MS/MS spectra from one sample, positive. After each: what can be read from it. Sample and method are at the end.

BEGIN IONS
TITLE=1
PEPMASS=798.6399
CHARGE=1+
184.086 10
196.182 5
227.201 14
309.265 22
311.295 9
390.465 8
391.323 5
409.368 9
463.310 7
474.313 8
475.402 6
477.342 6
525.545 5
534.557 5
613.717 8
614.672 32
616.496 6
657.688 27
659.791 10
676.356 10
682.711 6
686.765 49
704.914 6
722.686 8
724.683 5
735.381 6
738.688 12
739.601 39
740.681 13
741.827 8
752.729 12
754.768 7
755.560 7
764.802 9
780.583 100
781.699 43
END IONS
Unknown. Elutes at 1678 s.

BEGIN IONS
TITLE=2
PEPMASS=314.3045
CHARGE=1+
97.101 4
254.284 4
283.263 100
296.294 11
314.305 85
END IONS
C19H40NO2+; most likely C19H39NO2 as [M+H]+. No structure assigned. Elutes at 1684 s.
Chance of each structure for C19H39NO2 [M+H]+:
0.08 N-(2-hydroxyethyl)-N-methylhexadecanamide, CCCCCCCCCCCCCCCC(=O)N(C)CCO
0.08 2-(methylamino)ethyl hexadecanoate, CCCCCCCCCCCCCCCC(=O)OCCNC
0.84 not listed

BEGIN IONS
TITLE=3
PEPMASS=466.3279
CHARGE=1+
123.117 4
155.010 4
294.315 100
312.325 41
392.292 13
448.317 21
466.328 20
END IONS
Peaks explained: 448.317 C23H47NO5P+, 312.325 C20H42NO+, 294.315 C20H40N+. C23H49NO6P+; most likely C23H48NO6P as [M+H]+. No structure assigned. Elutes at 1665 s.

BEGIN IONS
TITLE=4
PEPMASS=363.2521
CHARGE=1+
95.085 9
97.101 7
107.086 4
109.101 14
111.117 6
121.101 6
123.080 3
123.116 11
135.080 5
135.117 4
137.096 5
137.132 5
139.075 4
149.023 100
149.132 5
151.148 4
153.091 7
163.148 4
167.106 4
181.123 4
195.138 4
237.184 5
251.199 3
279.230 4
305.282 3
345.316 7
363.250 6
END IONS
Assigned ions: 153.091 C9H13O2+, 149.023 C8H5O3+, 123.116 C9H15+, 109.101 C8H13+, 97.101 C7H13+, 95.085 C7H11+. C22H35O4+; most likely C22H34O4 as [M+H]+. No structure assigned. Elutes at 1716 s.

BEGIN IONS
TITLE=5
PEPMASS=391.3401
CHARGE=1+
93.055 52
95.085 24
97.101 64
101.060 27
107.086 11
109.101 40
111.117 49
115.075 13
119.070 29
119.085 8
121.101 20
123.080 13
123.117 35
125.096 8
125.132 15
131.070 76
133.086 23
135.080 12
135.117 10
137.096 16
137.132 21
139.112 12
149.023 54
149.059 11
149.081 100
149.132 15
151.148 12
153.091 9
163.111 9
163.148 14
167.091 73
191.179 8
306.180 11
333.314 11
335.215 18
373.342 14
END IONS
Peaks explained: 167.091 C6H15O5+, 149.081 C6H13O4+, 131.070 C6H11O3+, 111.117 C8H15+, 97.101 C7H13+, 93.055 C3H9O3+. C22H47O5+; most likely C22H46O5 as [M+H]+. No structure assigned. Elutes at 1661 s.
Chance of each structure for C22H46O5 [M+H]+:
0.26 CC(C)CCCC(C)CCCC(C)CCCOCC(O)COCC(O)CO
0.14 3-(3-hexadecoxy-2-hydroxypropoxy)propane-1,2-diol, CCCCCCCCCCCCCCCCOCC(O)COCC(O)CO
0.60 not listed

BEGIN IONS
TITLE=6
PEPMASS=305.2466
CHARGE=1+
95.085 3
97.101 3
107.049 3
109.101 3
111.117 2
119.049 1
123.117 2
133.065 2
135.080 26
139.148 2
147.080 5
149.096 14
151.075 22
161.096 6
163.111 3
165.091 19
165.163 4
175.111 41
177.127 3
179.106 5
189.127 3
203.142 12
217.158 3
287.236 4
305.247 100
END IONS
Fragment formulas: 175.111 C12H15O+, 135.080 C9H11O+. The ion is C20H33O2+. Elutes at 1664 s.

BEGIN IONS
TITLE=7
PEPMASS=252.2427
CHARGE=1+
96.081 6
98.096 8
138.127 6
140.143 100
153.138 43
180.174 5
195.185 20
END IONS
Fragment formulas: 195.185 C12H23N2+, 153.138 C9H17N2+, 140.143 C9H18N+, 98.096 C6H12N+. C15H30N3+; most likely C15H29N3 as [M+H]+. No structure assigned. Elutes at 1675 s.

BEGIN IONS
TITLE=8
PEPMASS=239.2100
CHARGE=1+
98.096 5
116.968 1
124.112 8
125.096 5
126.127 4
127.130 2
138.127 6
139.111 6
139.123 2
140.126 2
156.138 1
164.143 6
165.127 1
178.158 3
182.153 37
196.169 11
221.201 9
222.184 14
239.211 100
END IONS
Fragment formulas: 222.184 C14H24NO+, 221.201 C14H25N2+, 196.169 C12H22NO+, 182.153 C11H20NO+. C14H27N2O+; most likely C14H26N2O as [M+H]+. No structure assigned. Elutes at 1707 s.

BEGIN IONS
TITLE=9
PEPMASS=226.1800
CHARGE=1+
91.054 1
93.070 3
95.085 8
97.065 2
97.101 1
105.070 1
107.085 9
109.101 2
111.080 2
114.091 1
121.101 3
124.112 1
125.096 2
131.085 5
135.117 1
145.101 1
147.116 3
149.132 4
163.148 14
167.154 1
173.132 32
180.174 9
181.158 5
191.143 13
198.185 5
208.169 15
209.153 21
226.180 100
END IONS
Peaks explained: 209.153 C13H21O2+, 208.169 C13H22NO+, 191.143 C13H19O+, 173.132 C13H17+, 163.148 C12H19+, 107.085 C8H11+. The ion is C13H24NO2+. Elutes at 1664 s.

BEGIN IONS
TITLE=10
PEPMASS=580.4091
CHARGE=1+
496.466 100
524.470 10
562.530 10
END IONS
Not annotated. Elutes at 1651 s.

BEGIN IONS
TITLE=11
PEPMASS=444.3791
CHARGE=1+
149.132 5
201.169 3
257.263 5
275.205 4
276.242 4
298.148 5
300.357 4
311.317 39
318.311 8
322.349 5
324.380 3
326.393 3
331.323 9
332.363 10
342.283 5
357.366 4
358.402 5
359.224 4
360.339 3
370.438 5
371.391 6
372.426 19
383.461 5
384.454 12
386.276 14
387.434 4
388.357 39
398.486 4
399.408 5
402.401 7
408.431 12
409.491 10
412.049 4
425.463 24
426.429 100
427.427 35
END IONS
No annotation. Elutes at 1657 s.

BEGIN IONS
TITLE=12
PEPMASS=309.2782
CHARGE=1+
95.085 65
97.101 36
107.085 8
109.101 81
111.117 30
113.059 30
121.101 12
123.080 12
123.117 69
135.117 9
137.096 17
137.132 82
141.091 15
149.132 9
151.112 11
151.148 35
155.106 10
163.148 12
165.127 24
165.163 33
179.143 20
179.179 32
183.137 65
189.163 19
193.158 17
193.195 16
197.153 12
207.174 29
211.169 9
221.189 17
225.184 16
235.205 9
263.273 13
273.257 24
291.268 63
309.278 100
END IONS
The ion is C20H37O2+. Elutes at 1660 s.

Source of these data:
Organism: Homo sapiens
Mass spectrometer: LTQ Orbitrap Velos
Study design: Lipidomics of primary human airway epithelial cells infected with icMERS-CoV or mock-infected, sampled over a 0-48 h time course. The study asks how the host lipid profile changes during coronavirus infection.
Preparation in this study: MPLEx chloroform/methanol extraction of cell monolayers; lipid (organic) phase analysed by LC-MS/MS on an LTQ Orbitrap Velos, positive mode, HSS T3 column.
Run details: time: 0 h; treatment: mock infection; material: primary human airway epithelial cells; method: lipidomics LC-MS/MS positive mode, HSS T3 column, LTQ Orbitrap Velos
Data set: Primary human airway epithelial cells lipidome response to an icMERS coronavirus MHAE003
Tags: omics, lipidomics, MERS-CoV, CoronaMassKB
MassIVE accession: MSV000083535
